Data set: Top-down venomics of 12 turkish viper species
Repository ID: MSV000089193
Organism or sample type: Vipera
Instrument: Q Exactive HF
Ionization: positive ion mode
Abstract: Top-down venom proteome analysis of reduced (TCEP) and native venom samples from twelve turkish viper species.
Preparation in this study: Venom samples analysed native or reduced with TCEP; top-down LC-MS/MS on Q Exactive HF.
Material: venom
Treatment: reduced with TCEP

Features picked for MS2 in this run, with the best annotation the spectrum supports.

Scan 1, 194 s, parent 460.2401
240.134	19	C11H18N3O3+
221.092	27	C11H13N2O3+
213.160	17	C11H21N2O2+
185.165	100	C10H21N2O+
175.087	25	C10H11N2O+
134.045	31	C4H8NO4+
129.102	78	C6H13N2O+
86.097	73	C5H12N+
84.081	13	C5H10N+
72.081	46	C4H10N+
Result: C19H34N5O8+; most likely C19H33N5O8 as [M+H]+. No structure assigned. Class: Polypeptides. (p = 0.98)

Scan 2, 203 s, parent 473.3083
473.308	29	precursor
343.198	17	C15H27N4O5+
246.181	35	C11H24N3O3+
228.134	100	C10H18N3O3+
219.078	17	C11H11N2O3+
147.113	36	C6H15N2O2+
129.102	63	C6H13N2O+
86.097	73	C5H12N+
84.081	18	C5H10N+
72.081	16	C4H10N+
Result: C21H41N6O6+; most likely C21H40N6O6 as [M+H]+. No structure assigned. Class: Polypeptides. (p = 0.97).
Structure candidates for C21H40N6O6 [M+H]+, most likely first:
- CCC(C)C(N)C(=O)NC(CC(N)=O)C(=O)NC(C(=O)NC(CCCCN)C(=O)O)C(C)C (in silico): 0.17
- not listed: 0.83

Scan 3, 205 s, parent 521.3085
451.077	6
379.055	9
291.048	33
261.156	31	C10H21N4O4+
244.129	8	C10H18N3O4+
233.165	22	C14H21N2O+
129.102	100	C6H13N2O+
120.081	22	C8H10N+
86.097	20	C5H12N+
84.081	35	C5H10N+
Result: C25H41N6O6+; most likely C25H40N6O6 as [M+H]+. No structure assigned. Class: Polypeptides. (p = 0.97)

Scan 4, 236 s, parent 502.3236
299.062	35
276.155	42	C11H22N3O5+
219.081	13	C16H11O+
199.180	22	C11H23N2O+
167.055	25	C5H11O6+
129.102	100	C6H13N2O+
91.058	12
86.097	42	C5H12N+
84.081	47	C5H10N+
70.066	19	C4H8N+
Result: C23H44N5O7+; most likely C23H43N5O7 as [M+H]+. No structure assigned. Class: Polypeptides. (p = 0.96)

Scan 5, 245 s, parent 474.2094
252.109	22	C10H14N5O3+
235.083	8	C10H11N4O3+
219.081	5	C16H11O+
207.088	15
172.072	5	C6H10N3O3+
110.072	100	C5H8N3+
70.066	5	C4H8N+
Result: C21H28N7O6+; most likely C21H27N7O6 as [M+H]+. No structure assigned. Class: Polypeptides. (p = 0.98).
Structure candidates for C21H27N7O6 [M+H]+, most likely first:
- NC(=O)CC(NC(=O)C(N)Cc1cnc[nH]1)C(=O)NCC(=O)NC(Cc1ccccc1)C(=O)O (in silico): 0.10
- not listed: 0.90

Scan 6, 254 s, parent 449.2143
449.214	48	precursor
286.151	100	C11H20N5O4+
268.140	15	C11H18N5O3+
251.114	8	C11H15N4O3+
240.145	8
209.092	18	C10H13N2O3+
182.081	17	C9H12NO3+
136.076	15	C8H10NO+
129.102	18	C6H13N2O+
70.066	19	C4H8N+
Result: C20H29N6O6+; most likely C20H28N6O6 as [M+H]+. No structure assigned. Class: Polypeptides. (p = 0.95)

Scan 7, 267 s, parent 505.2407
324.167	11	C14H22N5O4+
319.140	36	C15H19N4O4+
306.156	13
301.129	11
273.134	5
159.113	12	C7H15N2O2+
156.077	9	C6H10N3O2+
138.066	9	C6H8N3O+
110.072	100	C5H8N3+
Result: C23H33N6O7+; most likely C23H32N6O7 as [M+H]+. No structure assigned. Class: Polypeptides. (p = 1.00).
Structure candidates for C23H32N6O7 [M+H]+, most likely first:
- CC(C)C(NC(=O)C(N)CO)C(=O)NC(Cc1cnc[nH]1)C(=O)NC(Cc1ccc(O)cc1)C(=O)O (in silico): 0.18
- not listed: 0.82

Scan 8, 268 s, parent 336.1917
336.192	8	precursor
319.185	17
318.181	100	C17H24N3O3+ loss of H2O
300.171	15	C17H22N3O2+ loss of 2 H2O
264.938	5
Result: C17H26N3O4+; most likely C17H25N3O4 as [M+H]+. No structure assigned. (p = 0.73)

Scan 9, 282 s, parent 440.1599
236.070	20
219.043	26	C7H11N2O4S+
213.123	86	C10H17N2O3+
205.097	66	C11H13N2O2+
177.102	20	C10H13N2O+
161.038	11	C5H9N2O2S+
133.061	77	C4H9N2O3+
120.081	100	C8H10N+
110.072	16	C5H8N3+
70.066	24	C4H8N+
Result: C18H26N5O6S+; most likely C18H25N5O6S as [M+H]+. No structure assigned. Class: Polypeptides. (p = 1.00).
Structure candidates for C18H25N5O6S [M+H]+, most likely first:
- NC(=O)CC(NC(=O)C(CS)NC(=O)CNC(=O)C(N)Cc1ccccc1)C(=O)O (in silico): 0.16
- not listed: 0.84

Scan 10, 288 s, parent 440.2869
214.127	7
213.123	100	C10H17N2O3+
129.102	11	C6H13N2O+
116.071	8	C5H10NO2+
70.066	22	C4H8N+
Result: C21H38N5O5+; most likely C21H37N5O5 as [M+H]+. No structure assigned. Class: Polypeptides. (p = 1.00).
Structure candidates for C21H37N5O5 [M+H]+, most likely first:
- CC(C)C(NC(=O)C(N)CCCCN)C(=O)N1CCCC1C(=O)N1CCCC1C(=O)O (in silico): 0.16
- not listed: 0.84

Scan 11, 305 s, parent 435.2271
223.075	11	C7H15N2O4S+
217.968	8
213.160	25	C11H21N2O2+
203.085	7	C8H15N2O2S+
185.165	83	C10H21N2O+
170.060	9
159.092	18	C10H11N2+
86.097	100	C5H12N+
72.081	25	C4H10N+
70.066	7	C4H8N+
Result: C18H35N4O6S+; most likely C18H34N4O6S as [M+H]+. No structure assigned. Class: Polypeptides. (p = 0.98)

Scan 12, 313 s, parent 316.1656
316.165	100	precursor
289.174	12
288.171	67	C16H22N3O2+ loss of CO
244.993	5
219.081	4	C16H11O+ loss of CH11N3O2
216.123	9
203.118	6	C12H15N2O+
189.102	13	C11H13N2O+
187.112	11	C13H15O+
86.097	10	C5H12N+
Result: C17H22N3O3+; most likely C17H21N3O3 as [M+H]+. No structure assigned. (p = 0.71)
